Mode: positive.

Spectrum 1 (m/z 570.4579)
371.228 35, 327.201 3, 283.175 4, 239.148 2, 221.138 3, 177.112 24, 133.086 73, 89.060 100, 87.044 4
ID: C29H64NO9+; most likely C29H60O9 as [M+NH4]+. No structure assigned. Confidence 0.96. Retention time: 6.0 min.
Peak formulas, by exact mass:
  87.044: C4H7O2+
  89.060: C4H9O2+
  133.086: C6H13O3+
  177.112: C8H17O4+
  283.175: C12H27O7+
  371.228: C16H35O9+
Chance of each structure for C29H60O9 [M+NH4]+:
  CCCCCCCCCCCC(C)OCCOCCOCCOCCOCCOCCOCCOCCO: 0.26
  CCCCCCCCCCCCCOCCOCCOCCOCCOCCOCCOCCOCCO: 0.14
  CCCCCCCCCCC(CC)OCCOCCOCCOCCOCCOCCOCCOCCO (in silico): 0.04
  CCCCCCC(CCCCCC)OCCOCCOCCOCCOCCOCCOCCOCCO (in silico): 0.03
  not listed: 0.53

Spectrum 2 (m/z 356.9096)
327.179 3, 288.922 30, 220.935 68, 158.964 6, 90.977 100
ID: Unassigned. Retention time: 6.2 min.

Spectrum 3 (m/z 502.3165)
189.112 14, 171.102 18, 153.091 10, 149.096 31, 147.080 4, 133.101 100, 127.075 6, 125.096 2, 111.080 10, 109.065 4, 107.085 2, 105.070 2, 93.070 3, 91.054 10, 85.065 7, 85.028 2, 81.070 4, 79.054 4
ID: [M+NH4]+ of C29H40O6; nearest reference CCCc1ccc(C2OC(C(O)CO)C3OC(c4ccc(CCC)cc4)OC(CCC)C3O2)cc1, or a close isomer. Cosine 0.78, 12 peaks. Retention time: 6.2 min.
Peak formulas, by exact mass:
  79.054: C6H7+
  85.065: C5H9O+
  91.054: C7H7+
  105.070: C8H9+
  109.065: C7H9O+
  133.101: C10H13+
  147.080: C10H11O+
  149.096: C10H13O+
  153.091: C9H13O2+
  171.102: C9H15O3+
  189.112: C9H17O4+

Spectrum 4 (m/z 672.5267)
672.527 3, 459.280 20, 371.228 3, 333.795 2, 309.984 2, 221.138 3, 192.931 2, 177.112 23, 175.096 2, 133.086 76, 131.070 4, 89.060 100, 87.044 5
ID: C34H74NO11+; most likely C34H70O11 as [M+NH4]+. No structure assigned. Class: Organooxygen compounds. Confidence 0.93. Retention time: 6.5 min.
Peak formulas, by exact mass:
  87.044: C4H7O2+
  89.060: C4H9O2+
  133.086: C6H13O3+
  177.112: C8H17O4+
  459.280: C20H43O11+
  672.527: C34H74NO11+ (precursor)
Chance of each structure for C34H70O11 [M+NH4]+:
  CCCCCCCCCCCCCCOCCOCCOCCOCCOCCOCCOCCOCCOCCOCCO: 0.28
  CCCCCCCCCCCCC(C)OCCOCCOCCOCCOCCOCCOCCOCCOCCOCCO (in silico): 0.05
  not listed: 0.67

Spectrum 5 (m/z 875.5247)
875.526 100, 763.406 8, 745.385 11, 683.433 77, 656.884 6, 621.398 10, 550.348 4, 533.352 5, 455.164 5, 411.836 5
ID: No annotation. Retention time: 6.6 min.

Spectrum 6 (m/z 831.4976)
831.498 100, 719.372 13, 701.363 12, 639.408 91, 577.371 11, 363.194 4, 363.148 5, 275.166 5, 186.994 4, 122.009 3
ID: Unassigned. Retention time: 6.6 min.

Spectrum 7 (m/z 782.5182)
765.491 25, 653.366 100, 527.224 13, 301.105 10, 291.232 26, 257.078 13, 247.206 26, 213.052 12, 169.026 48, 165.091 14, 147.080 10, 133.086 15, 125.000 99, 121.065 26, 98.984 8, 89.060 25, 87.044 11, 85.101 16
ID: C39H77NO12P+; most likely C39H73O12P as [M+NH4]+. No structure assigned. Confidence 0.94. Retention time: 6.8 min.
Peak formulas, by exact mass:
  85.101: C6H13+
  87.044: C4H7O2+
  89.060: C4H9O2+
  98.984: H4O4P+
  121.065: C8H9O+
  125.000: C2H6O4P+
  133.086: C6H13O3+
  147.080: C10H11O+
  165.091: C10H13O2+
  169.026: C4H10O5P+
  213.052: C6H14O6P+
  247.206: C17H27O+
  257.078: C8H18O7P+
  291.232: C19H31O2+
  301.105: C10H22O8P+
  527.224: C22H40O12P+
  653.366: C31H58O12P+
  765.491: C39H74O12P+ (loss of NH3)

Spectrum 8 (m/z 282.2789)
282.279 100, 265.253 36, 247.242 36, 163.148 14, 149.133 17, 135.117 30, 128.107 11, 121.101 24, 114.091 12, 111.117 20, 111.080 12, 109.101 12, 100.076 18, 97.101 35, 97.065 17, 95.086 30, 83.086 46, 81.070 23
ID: Level 3: C18H35NO | [M+H]+ | FA 18:1 amide or isomer. Retention time: 6.8 min.
Peak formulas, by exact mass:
  81.070: C6H9+
  83.086: C6H11+
  95.086: C7H11+
  97.065: C6H9O+
  97.101: C7H13+
  100.076: C5H10NO+
  109.101: C8H13+
  111.080: C7H11O+
  111.117: C8H15+
  114.091: C6H12NO+
  121.101: C9H13+
  128.107: C7H14NO+
  135.117: C10H15+
  149.133: C11H17+
  247.242: C18H31+ (loss of H2O + NH3)
  265.253: C18H33O+ (loss of NH3)
  282.279: C18H36NO+ (precursor)

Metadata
Species: Tunicata
Mass spectrometer: Q Exactive
Study design: Didemnid tunicates were collected around Algoa Bay, extracted for untargeted LC-MS/MS. The data were used for feature-based molecular networking and GNPS ion identity networking to explore natural products across tunicate species and sites.
Preparation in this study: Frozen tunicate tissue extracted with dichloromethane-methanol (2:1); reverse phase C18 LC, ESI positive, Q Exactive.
Material: tunicate tissue
Method: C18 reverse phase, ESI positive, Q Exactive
Extract: dichloromethane-methanol (2:1)
Dataset: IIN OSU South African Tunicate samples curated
